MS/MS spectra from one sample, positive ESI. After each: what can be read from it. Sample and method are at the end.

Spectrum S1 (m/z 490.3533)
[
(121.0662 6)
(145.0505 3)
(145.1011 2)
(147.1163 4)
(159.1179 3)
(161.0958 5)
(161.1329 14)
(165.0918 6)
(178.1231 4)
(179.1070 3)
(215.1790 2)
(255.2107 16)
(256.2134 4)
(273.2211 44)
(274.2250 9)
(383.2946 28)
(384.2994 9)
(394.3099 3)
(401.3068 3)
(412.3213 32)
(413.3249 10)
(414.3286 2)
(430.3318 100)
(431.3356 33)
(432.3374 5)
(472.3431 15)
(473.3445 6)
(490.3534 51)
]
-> Likely formula C29H47NO5 ([M+H]+, ion C29H48NO5+). Estimated probability 0.94. Eluted at 252 s.
Chance of each structure for C29H47NO5 [M+H]+: CC(=O)OC1CC(CO)CNC12OC1CC3C4CCC5CC(O)CCC5(C)C4CCC3(C)C1C2C (in silico): 0.15; CC(=O)OC1CCC2(C)C(CCC3C2CCC2(C)C3CC3OC4(NCC(CO)CC4O)C(C)C32)C1 (in silico): 0.03; none of these: 0.82
Fragment ions: 161.0958: C11H13O+; 161.1329: C12H17+; 165.0918: C10H13O2+; 255.2107: C19H27+; 273.2211: C19H29O+; 383.2946: C26H39O2+; 412.3213: C27H42NO2+ (C2H6O3 lost); 430.3318: C27H44NO3+ (C2H4O2 lost); 472.3431: C29H46NO4+ (H2O lost); 490.3534: C29H48NO5+ precursor

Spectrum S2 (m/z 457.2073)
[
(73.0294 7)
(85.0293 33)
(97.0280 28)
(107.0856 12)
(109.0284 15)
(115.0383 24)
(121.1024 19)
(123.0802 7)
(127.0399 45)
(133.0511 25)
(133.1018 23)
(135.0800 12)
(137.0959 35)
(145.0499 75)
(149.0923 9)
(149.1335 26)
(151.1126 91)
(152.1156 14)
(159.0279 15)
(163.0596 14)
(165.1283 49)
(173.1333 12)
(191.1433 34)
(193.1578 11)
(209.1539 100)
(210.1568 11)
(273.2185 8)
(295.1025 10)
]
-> Likely formula C22H32O10 ([M+H]+, ion C22H33O10+). Class: Fatty Acyls. Estimated probability 0.93. Eluted at 254 s.
Chance of each structure for C22H32O10 [M+H]+: CC1=CC(=O)CC(C)(C)C1C=CC(C)OC1OC(COC(=O)CC(=O)O)C(O)C(O)C1O (in silico): 0.15; none of these: 0.85
Fragment ions: 73.0294: C3H5O2+; 85.0293: C4H5O2+; 97.0280: C5H5O2+; 107.0856: C8H11+; 109.0284: C6H5O2+; 115.0383: C5H7O3+; 123.0802: C8H11O+; 127.0399: C6H7O3+; 133.1018: C10H13+; 135.0800: C9H11O+; 137.0959: C9H13O+; 145.0499: C6H9O4+; 149.1335: C11H17+; 151.1126: C10H15O+; 159.0279: C6H7O5+; 163.0596: C6H11O5+; 165.1283: C11H17O+; 173.1333: C13H17+; 191.1433: C13H19O+; 193.1578: C13H21O+; 209.1539: C13H21O2+; 295.1025: C11H19O9+

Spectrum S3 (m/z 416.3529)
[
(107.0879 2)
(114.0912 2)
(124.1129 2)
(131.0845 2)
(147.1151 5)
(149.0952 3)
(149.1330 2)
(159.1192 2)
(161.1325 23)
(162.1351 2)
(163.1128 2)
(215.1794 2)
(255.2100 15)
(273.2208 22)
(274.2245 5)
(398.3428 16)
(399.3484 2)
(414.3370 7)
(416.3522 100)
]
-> Tentative: Tomatidine (C27H45NO2, [M+H]+), CC1CCC2(NC1)OC1CC3C4CCC5CC(O)CCC5(C)C4CCC3(C)C1C2C, or a close isomer. Eluted at 256 s.
Fragment ions: 114.0912: C6H12NO+; 124.1129: C8H14N+; 161.1325: C12H17+; 255.2100: C19H27+; 273.2208: C19H29O+; 398.3428: C27H44NO+ (H2O lost); 416.3522: C27H46NO2+ precursor

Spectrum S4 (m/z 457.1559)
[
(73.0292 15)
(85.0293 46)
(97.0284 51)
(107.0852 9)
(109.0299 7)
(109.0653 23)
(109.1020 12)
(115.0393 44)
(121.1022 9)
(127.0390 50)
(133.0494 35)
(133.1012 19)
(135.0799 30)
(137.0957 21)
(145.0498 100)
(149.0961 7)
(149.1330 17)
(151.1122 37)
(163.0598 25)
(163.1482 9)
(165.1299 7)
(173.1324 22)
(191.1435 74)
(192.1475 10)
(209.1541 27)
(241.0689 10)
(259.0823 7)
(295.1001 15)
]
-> Ion formula C17H29O14+; adduct and structure open. Estimated probability 0.92. Eluted at 256 s.
Fragment ions: 73.0292: C3H5O2+; 85.0293: C4H5O2+; 97.0284: C5H5O2+; 107.0852: C8H11+; 109.0653: C7H9O+; 109.1020: C8H13+; 115.0393: C5H7O3+; 121.1022: C9H13+; 127.0390: C6H7O3+; 133.0494: C5H9O4+; 133.1012: C10H13+; 135.0799: C9H11O+; 137.0957: C9H13O+; 145.0498: C6H9O4+; 149.0961: C10H13O+; 149.1330: C11H17+; 151.1122: C10H15O+; 163.0598: C6H11O5+; 163.1482: C12H19+; 173.1324: C13H17+; 191.1435: C13H19O+; 209.1541: C13H21O2+; 259.0823: C11H15O7+

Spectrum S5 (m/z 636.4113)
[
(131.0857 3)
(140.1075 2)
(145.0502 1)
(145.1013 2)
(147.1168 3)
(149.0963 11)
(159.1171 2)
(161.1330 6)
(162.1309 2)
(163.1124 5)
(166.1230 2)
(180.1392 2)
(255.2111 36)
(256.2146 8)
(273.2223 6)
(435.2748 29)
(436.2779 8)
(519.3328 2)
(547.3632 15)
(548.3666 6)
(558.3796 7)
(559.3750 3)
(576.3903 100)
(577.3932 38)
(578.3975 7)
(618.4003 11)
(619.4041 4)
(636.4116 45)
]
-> Likely formula C35H57NO9 ([M+H]+, ion C35H58NO9+). Class: Steroids and steroid derivatives. Estimated probability 0.95. Eluted at 257 s.
Chance of each structure for C35H57NO9 [M+H]+: CC(=O)OC1CC(C)CNC12OC1CC3C4CCC5CC(OC6OC(CO)C(O)C(O)C6O)CCC5(C)C4CCC3(C)C1C2C (in silico): 0.19; none of these: 0.81
Fragment ions: 149.0963: C10H13O+; 161.1330: C12H17+; 163.1124: C11H15O+; 255.2111: C19H27+; 273.2223: C19H29O+; 435.2748: C25H39O6+; 547.3632: C32H51O7+ (C3H7NO2 lost); 558.3796: C33H52NO6+ (C2H6O3 lost); 576.3903: C33H54NO7+ (C2H4O2 lost); 618.4003: C35H56NO8+ (H2O lost); 636.4116: C35H58NO9+ precursor

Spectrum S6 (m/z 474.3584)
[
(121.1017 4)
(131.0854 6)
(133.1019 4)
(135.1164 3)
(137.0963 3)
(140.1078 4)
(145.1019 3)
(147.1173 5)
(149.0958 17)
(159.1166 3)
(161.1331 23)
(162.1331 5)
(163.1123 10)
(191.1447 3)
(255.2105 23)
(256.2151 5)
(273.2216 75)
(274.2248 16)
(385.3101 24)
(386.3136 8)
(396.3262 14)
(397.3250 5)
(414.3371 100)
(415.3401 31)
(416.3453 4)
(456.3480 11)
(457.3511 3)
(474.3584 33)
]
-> Ion formula C29H48NO4+; adduct and structure open. Estimated probability 0.99. Eluted at 257 s.
Fragment ions: 131.0854: C10H11+; 133.1019: C10H13+; 147.1173: C11H15+; 149.0958: C10H13O+; 161.1331: C12H17+; 163.1123: C11H15O+; 255.2105: C19H27+; 273.2216: C19H29O+; 385.3101: C26H41O2+ (C3H7NO2 lost); 396.3262: C27H42NO+ (C2H6O3 lost); 414.3371: C27H44NO2+ (C2H4O2 lost); 456.3480: C29H46NO3+ (H2O lost); 474.3584: C29H48NO4+ precursor

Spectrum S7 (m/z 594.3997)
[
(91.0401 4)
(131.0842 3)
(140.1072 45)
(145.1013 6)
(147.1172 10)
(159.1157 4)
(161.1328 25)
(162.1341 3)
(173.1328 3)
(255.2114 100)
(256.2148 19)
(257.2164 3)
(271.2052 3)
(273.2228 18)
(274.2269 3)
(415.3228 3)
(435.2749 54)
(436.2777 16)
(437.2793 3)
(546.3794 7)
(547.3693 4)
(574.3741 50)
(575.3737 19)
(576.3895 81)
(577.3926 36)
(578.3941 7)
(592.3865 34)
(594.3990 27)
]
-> Tentative composition C33H56NO8+. Estimated probability 0.59. Eluted at 265 s.
Fragment ions: 140.1072: C8H14NO+; 145.1013: C11H13+; 147.1172: C11H15+; 161.1328: C12H17+; 255.2114: C19H27+; 435.2749: C25H39O6+; 546.3794: C32H52NO6+ (CH4O2 lost); 576.3895: C33H54NO7+ (H2O lost); 594.3990: C33H56NO8+ precursor

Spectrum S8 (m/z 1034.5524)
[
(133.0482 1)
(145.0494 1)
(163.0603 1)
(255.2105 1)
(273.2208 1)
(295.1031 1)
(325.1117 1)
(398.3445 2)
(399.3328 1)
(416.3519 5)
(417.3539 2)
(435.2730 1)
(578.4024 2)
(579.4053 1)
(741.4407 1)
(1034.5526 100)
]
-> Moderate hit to Tomatine, CC1CCC2(NC1)OC1CC3C4CCC5CC(OC6OC(CO)C(OC7OC(CO)C(O)C(OC8OCC(O)C(O)C8O)C7OC7OC(CO)C(O)C(O)C7O)C(O)C6O)CCC5(C)C4CCC3(C)C1C2C; C50H83NO21 as [M+H]+. The formula is firmer than the structure. Eluted at 272 s.
Fragment ions: 145.0494: C6H9O4+; 163.0603: C6H11O5+; 255.2105: C19H27+; 273.2208: C19H29O+; 295.1031: C11H19O9+; 416.3519: C27H46NO2+; 435.2730: C25H39O6+; 1034.5526: C50H84NO21+ precursor

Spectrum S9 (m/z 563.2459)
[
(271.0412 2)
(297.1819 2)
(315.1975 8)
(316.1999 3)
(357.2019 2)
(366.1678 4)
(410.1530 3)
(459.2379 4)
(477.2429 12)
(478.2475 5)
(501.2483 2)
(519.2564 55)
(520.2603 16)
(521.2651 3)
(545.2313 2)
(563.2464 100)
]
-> Likely formula C27H40O11 ([M+Na]+, ion C27H40NaO11+). Estimated probability 0.96. Eluted at 292 s.
Fragment ions: 459.2379: C26H35O7+; 519.2564: C26H40NaO9+ (CO2 lost); 563.2464: C27H40NaO11+ precursor

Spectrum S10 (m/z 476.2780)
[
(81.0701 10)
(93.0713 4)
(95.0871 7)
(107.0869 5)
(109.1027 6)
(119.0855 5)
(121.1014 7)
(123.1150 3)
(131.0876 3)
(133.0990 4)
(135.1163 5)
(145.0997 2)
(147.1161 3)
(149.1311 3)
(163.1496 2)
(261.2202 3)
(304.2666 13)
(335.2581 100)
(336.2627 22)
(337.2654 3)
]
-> LPE 18:3, C23H42NO7P, [M+H]+; lysophosphatidylethanolamine by its class-specific fragments. Eluted at 382 s.
Fragment ions: 81.0701: C6H9+; 119.0855: C9H11+; 121.1014: C9H13+; 135.1163: C10H15+; 335.2581: C21H35O3+

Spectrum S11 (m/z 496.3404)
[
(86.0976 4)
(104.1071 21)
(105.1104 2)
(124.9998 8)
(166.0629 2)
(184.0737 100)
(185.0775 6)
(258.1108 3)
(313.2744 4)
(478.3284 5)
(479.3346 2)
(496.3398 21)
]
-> Fragments are those of a lysophosphatidylcholine. Mass fits LPC 16:0, C24H50NO7P, as [M+H]+. Eluted at 420 s.
Fragment ions: 104.1071: C5H14NO+; 124.9998: C2H6O4P+; 184.0737: C5H15NO4P+; 313.2744: C19H37O3+; 478.3284: C24H49NO6P+ (H2O lost); 496.3398: C24H51NO7P+ precursor

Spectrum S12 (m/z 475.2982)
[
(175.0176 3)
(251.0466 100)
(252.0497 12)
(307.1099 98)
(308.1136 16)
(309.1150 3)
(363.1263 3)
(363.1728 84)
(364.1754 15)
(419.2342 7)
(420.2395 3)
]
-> Likely formula C28H43O4P ([M+H]+, ion C28H44O4P+). Estimated probability 0.90. Eluted at 490 s.
Chance of each structure for C28H43O4P [M+H]+: bis(2,4-ditert-butylphenyl) hydrogen phosphate, CC(C)(C)c1ccc(OP(=O)(O)Oc2ccc(C(C)(C)C)cc2C(C)(C)C)c(C(C)(C)C)c1: 0.30; bis(2,6-ditert-butylphenyl) hydrogen phosphate, CC(C)(C)c1cccc(C(C)(C)C)c1OP(=O)(O)Oc1c(C(C)(C)C)cccc1C(C)(C)C: 0.07; CC(C)(C)CC(C)(C)c1ccc(OP(=O)(O)Oc2ccc(C(C)(C)CC(C)(C)C)cc2)cc1: 0.04; bis(3,5-ditert-butylphenyl) hydrogen phosphate, CC(C)(C)c1cc(OP(=O)(O)Oc2cc(C(C)(C)C)cc(C(C)(C)C)c2)cc(C(C)(C)C)c1: 0.03; none of these: 0.56
Fragment ions: 251.0466: C12H12O4P+; 307.1099: C16H20O4P+; 363.1728: C20H28O4P+; 419.2342: C24H36O4P+ (C4H8 lost)

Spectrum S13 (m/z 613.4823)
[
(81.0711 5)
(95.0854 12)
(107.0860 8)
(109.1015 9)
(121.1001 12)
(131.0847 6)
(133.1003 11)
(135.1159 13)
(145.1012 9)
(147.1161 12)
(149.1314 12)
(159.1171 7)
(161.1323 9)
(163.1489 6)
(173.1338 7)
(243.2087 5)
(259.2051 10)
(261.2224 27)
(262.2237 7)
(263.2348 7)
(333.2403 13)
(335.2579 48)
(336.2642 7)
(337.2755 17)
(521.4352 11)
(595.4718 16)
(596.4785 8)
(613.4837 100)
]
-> Likely formula C39H64O5 ([M+H]+, ion C39H65O5+). Class: Glycerolipids. Estimated probability 0.94. Eluted at 573 s.
Fragment ions: 95.0854: C7H11+; 107.0860: C8H11+; 109.1015: C8H13+; 131.0847: C10H11+; 133.1003: C10H13+; 145.1012: C11H13+; 147.1161: C11H15+; 159.1171: C12H15+; 161.1323: C12H17+; 163.1489: C12H19+; 259.2051: C18H27O+; 335.2579: C21H35O3+; 521.4352: C36H57O2+ (C3H8O3 lost); 595.4718: C39H63O4+ (H2O lost); 596.4785: C39H64O4+•; 613.4837: C39H65O5+ precursor

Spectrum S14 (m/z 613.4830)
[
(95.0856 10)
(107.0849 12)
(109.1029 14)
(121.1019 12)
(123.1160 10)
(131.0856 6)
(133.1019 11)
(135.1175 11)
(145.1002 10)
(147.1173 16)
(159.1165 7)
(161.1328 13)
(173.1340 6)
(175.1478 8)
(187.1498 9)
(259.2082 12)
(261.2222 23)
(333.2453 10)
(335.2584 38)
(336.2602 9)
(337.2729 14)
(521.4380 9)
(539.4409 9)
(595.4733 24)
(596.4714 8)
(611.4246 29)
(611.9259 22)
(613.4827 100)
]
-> Likely formula C39H64O5 ([M+H]+, ion C39H65O5+). Estimated probability 0.97. Eluted at 608 s.
Fragment ions: 95.0856: C7H11+; 107.0849: C8H11+; 121.1019: C9H13+; 123.1160: C9H15+; 131.0856: C10H11+; 133.1019: C10H13+; 135.1175: C10H15+; 147.1173: C11H15+; 159.1165: C12H15+; 161.1328: C12H17+; 175.1478: C13H19+; 261.2222: C18H29O+; 335.2584: C21H35O3+; 337.2729: C21H37O3+; 595.4733: C39H63O4+ (H2O lost); 613.4827: C39H65O5+ precursor

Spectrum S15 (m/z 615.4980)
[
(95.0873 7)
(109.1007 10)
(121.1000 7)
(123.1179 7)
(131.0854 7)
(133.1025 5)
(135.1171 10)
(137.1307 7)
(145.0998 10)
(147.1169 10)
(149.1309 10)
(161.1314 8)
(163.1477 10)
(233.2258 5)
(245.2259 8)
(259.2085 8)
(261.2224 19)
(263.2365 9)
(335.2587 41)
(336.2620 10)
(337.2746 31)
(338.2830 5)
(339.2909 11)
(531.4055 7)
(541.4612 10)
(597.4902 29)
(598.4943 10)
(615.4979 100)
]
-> Tentative composition C39H67O5+. Eluted at 626 s.
Fragment ions: 109.1007: C8H13+; 131.0854: C10H11+; 135.1171: C10H15+; 147.1169: C11H15+; 163.1477: C12H19+; 233.2258: C17H29+; 245.2259: C18H29+; 261.2224: C18H29O+; 263.2365: C18H31O+; 335.2587: C21H35O3+; 337.2746: C21H37O3+; 531.4055: C33H55O5+ (C6H12 lost); 541.4612: C36H61O3+ (C3H6O2 lost); 615.4979: C39H67O5+ precursor

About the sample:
Source given for the study: food metagenome
Acquired on: maXis
Preparation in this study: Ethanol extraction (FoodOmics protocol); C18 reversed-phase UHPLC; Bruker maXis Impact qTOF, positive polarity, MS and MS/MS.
Sample: time: Day 5; extract: ethanol; method: C18 reversed-phase UHPLC, maXis Impact, positive mode; material: tomato
Study: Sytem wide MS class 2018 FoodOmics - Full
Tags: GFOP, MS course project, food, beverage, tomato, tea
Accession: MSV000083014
